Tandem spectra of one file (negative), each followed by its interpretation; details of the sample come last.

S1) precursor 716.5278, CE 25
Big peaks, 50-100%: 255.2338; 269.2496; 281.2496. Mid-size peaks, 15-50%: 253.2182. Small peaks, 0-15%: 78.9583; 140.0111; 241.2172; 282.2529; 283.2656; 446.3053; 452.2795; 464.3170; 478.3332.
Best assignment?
Head-group and chain ions give phosphatidylethanolamine: PE 16:0_18:1, C39H76NO8P, [M-H]-. Chain lengths come from the fragments; sn-positions and double-bond positions are open. Retention 683 s.
Annotated peaks: 253.2182 = C16H29O2- | 255.2338 = C16H31O2- | 269.2496 = C17H33O2- | 281.2496 = C18H33O2- | 283.2656 = C18H35O2- | 452.2795 = C21H43NO7P- | 464.3170 = C23H47NO6P- | 478.3332 = C24H49NO6P-

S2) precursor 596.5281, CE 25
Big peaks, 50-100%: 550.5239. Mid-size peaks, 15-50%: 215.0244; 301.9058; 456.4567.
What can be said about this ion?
Ion formula C36H70NO5-; adduct and structure open. Likely class: Sphingolipids. (p = 0.98). Retention 683 s.
Annotated peaks: 550.5239 = C35H68NO3-

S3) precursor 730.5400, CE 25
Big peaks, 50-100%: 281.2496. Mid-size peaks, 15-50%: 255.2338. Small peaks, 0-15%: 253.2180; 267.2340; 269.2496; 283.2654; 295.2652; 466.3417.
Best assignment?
Level 3: PE 35:1 | C40H78NO8P | [M-H]-. Retention 684 s.
Annotated peaks: 253.2180 = C16H29O2- | 255.2338 = C16H31O2- | 267.2340 = C17H31O2- | 269.2496 = C17H33O2- | 281.2496 = C18H33O2- | 295.2652 = C19H35O2-

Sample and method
Source: Homo sapiens
Acquired on: ABI Sciex 6600 TripleTOF
Study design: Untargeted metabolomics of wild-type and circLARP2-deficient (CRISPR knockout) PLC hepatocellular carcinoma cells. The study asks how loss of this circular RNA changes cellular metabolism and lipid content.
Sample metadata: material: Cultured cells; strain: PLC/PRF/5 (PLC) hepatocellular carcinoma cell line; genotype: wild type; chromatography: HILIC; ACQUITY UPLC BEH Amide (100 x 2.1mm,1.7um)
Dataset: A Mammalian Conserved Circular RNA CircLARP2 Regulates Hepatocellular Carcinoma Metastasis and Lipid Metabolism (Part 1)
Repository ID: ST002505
